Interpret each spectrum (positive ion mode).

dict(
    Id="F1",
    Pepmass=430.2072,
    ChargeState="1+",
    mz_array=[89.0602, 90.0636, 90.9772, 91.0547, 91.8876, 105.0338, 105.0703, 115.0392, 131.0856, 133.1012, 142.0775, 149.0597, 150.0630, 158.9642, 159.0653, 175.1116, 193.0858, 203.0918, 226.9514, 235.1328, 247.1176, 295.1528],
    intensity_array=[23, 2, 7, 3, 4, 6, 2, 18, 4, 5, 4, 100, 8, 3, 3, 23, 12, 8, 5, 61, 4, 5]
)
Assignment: Ion C20H32NO9+, likely [M+NH4]+ of C20H28O9; structure open. Likely class: Benzene and substituted derivatives. RT 4.0 min.
Candidates for C20H28O9 [M+NH4]+, with the chance of each: O=C(CCCC(=O)OCCOCCOC(=O)c1ccccc1)OCCOCCO (in silico): 0.12; something else: 0.88

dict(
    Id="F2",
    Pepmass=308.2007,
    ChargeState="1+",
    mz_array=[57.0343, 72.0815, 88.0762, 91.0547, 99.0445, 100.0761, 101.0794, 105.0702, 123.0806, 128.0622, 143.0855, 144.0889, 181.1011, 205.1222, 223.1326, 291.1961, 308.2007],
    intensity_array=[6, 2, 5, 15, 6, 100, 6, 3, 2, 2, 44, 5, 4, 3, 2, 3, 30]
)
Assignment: Ion formula C21H26NO+; adduct and structure open. RT 3.8 min.
Candidates for C21H27NO2 [M+H-H2O]+, with the chance of each: CCC(=O)N(C)CC(C)C(O)(Cc1ccccc1)c1ccccc1: 0.04; 3-methyl-4-morpholin-4-yl-1,2-diphenylbutan-2-ol, CC(CN1CCOCC1)C(O)(Cc1ccccc1)c1ccccc1: 0.03; Norpropoxyphene, CCC(=O)OC(Cc1ccccc1)(c1ccccc1)C(C)CNC: 0.03; something else: 0.90

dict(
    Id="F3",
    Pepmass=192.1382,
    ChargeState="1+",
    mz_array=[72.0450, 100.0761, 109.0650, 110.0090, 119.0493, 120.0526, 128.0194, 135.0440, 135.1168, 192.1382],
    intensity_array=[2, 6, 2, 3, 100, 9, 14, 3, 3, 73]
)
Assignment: Ion formula C12H18NO+; adduct and structure open. Likely class: Benzene and substituted derivatives. RT 4.0 min.

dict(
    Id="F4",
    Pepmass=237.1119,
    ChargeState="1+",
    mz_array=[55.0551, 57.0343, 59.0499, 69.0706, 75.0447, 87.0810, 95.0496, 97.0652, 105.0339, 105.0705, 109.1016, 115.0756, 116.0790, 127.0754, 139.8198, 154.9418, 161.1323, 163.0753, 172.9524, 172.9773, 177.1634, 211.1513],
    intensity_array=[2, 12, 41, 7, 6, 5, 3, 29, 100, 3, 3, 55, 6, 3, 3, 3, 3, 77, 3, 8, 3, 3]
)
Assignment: Ion C13H17O4+, likely [M+H]+ of C13H16O4; structure open. RT 4.1 min.

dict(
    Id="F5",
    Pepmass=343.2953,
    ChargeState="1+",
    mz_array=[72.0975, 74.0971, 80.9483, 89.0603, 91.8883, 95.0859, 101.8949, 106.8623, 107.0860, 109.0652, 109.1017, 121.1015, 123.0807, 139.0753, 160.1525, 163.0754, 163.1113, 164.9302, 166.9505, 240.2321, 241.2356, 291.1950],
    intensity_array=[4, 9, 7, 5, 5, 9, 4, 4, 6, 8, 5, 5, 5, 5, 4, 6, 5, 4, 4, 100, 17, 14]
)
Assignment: Ion formula C19H39N2O3+; adduct and structure open. Likely class: Carboxylic acids and derivatives. RT 4.2 min.

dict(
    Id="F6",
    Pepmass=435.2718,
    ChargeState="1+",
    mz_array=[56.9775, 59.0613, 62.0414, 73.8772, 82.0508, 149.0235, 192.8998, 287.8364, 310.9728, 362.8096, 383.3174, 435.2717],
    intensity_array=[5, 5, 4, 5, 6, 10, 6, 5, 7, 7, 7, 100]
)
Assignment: Unassigned. RT 3.7 min.

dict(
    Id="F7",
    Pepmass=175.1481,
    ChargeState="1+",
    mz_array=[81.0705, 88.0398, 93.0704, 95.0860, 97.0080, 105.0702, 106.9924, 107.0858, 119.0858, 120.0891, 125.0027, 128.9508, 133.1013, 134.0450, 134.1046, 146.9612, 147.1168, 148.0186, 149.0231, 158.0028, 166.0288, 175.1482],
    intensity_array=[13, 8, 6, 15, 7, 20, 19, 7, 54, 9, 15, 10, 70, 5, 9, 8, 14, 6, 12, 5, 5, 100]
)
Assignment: Ion formula C13H19+; adduct and structure open. RT 3.7 min.

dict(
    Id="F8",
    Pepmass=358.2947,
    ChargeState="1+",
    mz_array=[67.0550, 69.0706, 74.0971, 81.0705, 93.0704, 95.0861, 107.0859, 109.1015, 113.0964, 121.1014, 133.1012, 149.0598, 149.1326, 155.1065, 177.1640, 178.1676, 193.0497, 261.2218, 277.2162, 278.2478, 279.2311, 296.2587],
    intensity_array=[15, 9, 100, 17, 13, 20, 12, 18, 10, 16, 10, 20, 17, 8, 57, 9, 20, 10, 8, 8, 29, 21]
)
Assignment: Ion formula C20H40NO4+; adduct and structure open. RT 4.3 min.

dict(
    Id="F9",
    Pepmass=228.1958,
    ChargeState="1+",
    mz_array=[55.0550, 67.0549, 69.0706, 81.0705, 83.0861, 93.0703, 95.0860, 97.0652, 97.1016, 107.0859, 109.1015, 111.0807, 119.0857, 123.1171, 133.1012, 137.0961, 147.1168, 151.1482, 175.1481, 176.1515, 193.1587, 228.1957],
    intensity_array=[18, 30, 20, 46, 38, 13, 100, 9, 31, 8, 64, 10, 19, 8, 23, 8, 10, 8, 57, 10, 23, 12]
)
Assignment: Ion formula C13H26NO2+; adduct and structure open. Likely class: Fatty Acyls. RT 4.2 min.

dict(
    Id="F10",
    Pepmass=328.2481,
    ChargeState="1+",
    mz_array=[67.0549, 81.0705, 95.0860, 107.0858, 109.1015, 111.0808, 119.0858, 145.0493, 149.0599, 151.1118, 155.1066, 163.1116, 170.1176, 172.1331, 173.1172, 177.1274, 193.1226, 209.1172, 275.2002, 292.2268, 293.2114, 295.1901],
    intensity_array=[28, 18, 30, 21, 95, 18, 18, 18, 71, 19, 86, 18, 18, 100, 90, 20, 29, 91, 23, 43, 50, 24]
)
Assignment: Ion formula C18H34NO4+; adduct and structure open. RT 3.7 min.

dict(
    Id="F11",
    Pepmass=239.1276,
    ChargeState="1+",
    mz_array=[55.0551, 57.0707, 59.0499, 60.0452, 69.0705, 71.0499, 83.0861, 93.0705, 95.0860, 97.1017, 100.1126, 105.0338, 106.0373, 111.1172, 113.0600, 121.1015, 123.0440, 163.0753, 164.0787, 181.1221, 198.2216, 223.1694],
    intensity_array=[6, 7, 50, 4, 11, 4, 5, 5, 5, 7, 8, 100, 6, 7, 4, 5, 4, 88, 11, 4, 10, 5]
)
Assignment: Ion C13H19O4+, likely [M+H]+ of C13H18O4; structure open. Likely class: Benzene and substituted derivatives. RT 4.1 min.

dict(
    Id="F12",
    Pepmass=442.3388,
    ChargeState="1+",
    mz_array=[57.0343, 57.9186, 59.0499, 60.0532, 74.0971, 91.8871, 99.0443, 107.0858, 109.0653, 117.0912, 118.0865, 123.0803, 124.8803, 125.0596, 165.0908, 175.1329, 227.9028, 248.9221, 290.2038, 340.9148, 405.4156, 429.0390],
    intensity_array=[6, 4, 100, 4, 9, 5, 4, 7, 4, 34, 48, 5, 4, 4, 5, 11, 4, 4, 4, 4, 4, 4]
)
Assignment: Ion formula C21H48NO8+; adduct and structure open. RT 3.7 min.

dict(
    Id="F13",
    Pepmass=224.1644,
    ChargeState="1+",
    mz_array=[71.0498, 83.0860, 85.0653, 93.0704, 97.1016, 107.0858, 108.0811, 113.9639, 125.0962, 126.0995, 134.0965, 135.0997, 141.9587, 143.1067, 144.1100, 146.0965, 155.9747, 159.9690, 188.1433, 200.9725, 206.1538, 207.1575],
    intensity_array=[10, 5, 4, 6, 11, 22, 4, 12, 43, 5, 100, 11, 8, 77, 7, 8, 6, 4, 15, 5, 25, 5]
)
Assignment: Ion formula C13H22NO2+; adduct and structure open. RT 3.8 min.

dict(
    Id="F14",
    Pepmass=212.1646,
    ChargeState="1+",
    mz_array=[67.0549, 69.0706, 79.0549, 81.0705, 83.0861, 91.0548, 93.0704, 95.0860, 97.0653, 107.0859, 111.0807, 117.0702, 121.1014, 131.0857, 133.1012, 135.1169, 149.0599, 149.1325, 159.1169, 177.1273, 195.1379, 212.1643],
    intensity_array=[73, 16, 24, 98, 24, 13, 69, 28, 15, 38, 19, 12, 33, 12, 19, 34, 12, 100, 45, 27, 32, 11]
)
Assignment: Ion formula C12H22NO2+; adduct and structure open. RT 3.6 min.

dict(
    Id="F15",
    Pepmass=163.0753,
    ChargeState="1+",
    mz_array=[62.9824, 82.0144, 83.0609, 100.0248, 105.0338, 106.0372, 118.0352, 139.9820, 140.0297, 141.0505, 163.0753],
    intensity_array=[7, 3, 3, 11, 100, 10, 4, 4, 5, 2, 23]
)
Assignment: Ion formula C10H11O2+; adduct and structure open. RT 4.1 min.

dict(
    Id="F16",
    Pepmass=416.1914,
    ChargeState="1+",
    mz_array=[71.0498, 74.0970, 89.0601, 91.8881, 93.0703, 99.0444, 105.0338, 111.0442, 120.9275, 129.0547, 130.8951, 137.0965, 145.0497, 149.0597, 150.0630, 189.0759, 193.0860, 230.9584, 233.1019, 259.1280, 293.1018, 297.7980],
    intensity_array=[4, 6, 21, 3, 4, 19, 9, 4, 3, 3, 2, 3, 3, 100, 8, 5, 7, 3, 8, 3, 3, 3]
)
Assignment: Ion C19H30NO9+, likely [M+NH4]+ of C19H26O9; structure open. Likely class: Benzene and substituted derivatives. RT 3.8 min.
Candidates for C19H26O9 [M+NH4]+, with the chance of each: O=C(CCC(=O)OCCOCCOC(=O)c1ccccc1)OCCOCCO (in silico): 0.21; something else: 0.79

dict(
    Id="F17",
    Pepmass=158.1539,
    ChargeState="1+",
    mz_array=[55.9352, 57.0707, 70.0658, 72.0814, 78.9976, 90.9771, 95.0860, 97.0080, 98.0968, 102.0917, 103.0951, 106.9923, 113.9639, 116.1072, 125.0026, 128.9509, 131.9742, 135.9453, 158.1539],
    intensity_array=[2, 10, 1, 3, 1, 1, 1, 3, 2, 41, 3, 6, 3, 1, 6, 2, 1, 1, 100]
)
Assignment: Ion formula C9H20NO+; adduct and structure open. RT 4.1 min.

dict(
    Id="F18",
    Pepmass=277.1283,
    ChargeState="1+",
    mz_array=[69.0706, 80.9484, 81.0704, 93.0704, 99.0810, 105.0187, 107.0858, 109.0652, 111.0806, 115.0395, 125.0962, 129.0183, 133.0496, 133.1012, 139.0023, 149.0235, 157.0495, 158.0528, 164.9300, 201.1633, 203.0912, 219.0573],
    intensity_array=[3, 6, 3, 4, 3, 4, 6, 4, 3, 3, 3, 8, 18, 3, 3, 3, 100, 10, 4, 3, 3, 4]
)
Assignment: Best structure, with high confidence: Triethyl citrate, CCOC(=O)CC(O)(CC(=O)OCC)C(=O)OCC (C12H20O7, [M+H]+). Likely class: Carboxylic acids and derivatives. RT 3.6 min.
Candidates for C12H20O7 [M+H]+, with the chance of each: Triethyl citrate, CCOC(=O)CC(O)(CC(=O)OCC)C(=O)OCC: 0.90; something else: 0.10

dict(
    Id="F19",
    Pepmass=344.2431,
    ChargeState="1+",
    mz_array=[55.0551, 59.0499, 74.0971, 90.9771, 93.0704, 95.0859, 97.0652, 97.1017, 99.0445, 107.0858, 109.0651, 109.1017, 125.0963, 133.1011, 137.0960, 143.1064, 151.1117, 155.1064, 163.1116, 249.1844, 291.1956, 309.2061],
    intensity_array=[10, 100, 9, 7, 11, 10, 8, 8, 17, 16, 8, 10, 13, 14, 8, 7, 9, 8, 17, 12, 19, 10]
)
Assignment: Ion C18H34NO5+, likely [M+NH4]+ of C18H30O5; structure open. RT 3.7 min.

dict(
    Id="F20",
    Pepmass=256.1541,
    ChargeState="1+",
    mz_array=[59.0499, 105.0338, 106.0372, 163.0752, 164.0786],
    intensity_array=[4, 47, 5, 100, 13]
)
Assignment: Ion C13H22NO4+, likely [M+NH4]+ of C13H18O4; structure open. RT 3.8 min.
Candidates for C13H18O4 [M+NH4]+, with the chance of each: 1-(2-hydroxypropoxy)propan-2-yl benzoate, CC(O)COCC(C)OC(=O)c1ccccc1: 0.13; 1-(1-hydroxypropan-2-yloxy)propan-2-yl benzoate, CC(CO)OCC(C)OC(=O)c1ccccc1: 0.10; 2-(2-hydroxypropoxy)propyl benzoate, CC(O)COC(C)COC(=O)c1ccccc1: 0.04; 2-(1-hydroxypropan-2-yloxy)propyl benzoate, CC(CO)OC(C)COC(=O)c1ccccc1: 0.03; something else: 0.70

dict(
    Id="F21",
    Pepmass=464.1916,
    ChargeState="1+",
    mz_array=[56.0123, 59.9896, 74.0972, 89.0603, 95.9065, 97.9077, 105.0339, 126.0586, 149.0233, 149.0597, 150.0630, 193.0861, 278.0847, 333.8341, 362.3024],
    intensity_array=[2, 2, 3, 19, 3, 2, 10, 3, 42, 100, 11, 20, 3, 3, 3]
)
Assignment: Ion C23H30NO9+, likely [M+NH4]+ of C23H26O9; structure open. Likely class: Benzene and substituted derivatives. RT 4.3 min.
Candidates for C23H26O9 [M+NH4]+, with the chance of each: O=C(OCCOCCOC(=O)c1ccccc1C(=O)OCCOCCO)c1ccccc1 (in silico): 0.23; something else: 0.77

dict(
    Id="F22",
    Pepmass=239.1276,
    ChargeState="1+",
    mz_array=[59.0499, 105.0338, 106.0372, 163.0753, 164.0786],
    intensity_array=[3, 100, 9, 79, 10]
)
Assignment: Ion C13H19O4+, likely [M+H]+ of C13H18O4; structure open. Likely class: Benzene and substituted derivatives. RT 3.7 min.
Candidates for C13H18O4 [M+H]+, with the chance of each: 1-(2-hydroxypropoxy)propan-2-yl benzoate, CC(O)COCC(C)OC(=O)c1ccccc1: 0.30; 3-(3-hydroxypropoxy)propyl benzoate, O=C(OCCCOCCCO)c1ccccc1: 0.12; 2-(2-hydroxypropoxy)propyl benzoate, CC(O)COC(C)COC(=O)c1ccccc1: 0.06; 1-(1-hydroxypropan-2-yloxy)propan-2-yl benzoate, CC(CO)OCC(C)OC(=O)c1ccccc1: 0.06; 2-(1-hydroxypropan-2-yloxy)propyl benzoate, CC(CO)OC(C)COC(=O)c1ccccc1: 0.03; something else: 0.43

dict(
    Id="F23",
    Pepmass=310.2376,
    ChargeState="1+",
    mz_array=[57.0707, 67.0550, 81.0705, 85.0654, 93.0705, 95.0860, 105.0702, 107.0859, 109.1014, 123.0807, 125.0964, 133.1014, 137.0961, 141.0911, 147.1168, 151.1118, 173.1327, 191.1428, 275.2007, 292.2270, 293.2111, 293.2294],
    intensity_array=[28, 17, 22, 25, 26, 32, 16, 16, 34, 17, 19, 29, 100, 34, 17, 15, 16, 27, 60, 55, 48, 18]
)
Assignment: Ion formula C18H32NO3+; adduct and structure open. RT 4.4 min.

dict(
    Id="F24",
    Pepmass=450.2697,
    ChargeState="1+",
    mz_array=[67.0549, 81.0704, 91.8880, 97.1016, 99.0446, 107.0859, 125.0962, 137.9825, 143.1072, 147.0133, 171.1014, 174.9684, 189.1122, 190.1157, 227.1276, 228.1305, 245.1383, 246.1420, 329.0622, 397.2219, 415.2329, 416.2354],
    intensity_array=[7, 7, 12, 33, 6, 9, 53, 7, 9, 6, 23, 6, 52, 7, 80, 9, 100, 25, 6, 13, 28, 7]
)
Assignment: Ion formula probably C21H40NO9+. RT 4.0 min.

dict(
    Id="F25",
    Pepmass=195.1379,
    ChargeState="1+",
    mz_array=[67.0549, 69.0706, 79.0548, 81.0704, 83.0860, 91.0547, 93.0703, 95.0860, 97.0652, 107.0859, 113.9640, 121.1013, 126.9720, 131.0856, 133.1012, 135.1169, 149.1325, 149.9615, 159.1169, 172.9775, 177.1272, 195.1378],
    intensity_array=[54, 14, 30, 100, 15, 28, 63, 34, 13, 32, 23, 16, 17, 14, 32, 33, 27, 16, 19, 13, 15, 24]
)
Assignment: Ion formula C12H19O2+; adduct and structure open. RT 3.9 min.

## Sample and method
Source: Homo sapiens
Instrument: Q Exactive
Study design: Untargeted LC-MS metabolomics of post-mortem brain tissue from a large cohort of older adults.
Sample metadata: material: brain tissue
Title: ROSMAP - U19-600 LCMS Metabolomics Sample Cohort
Tags: brain
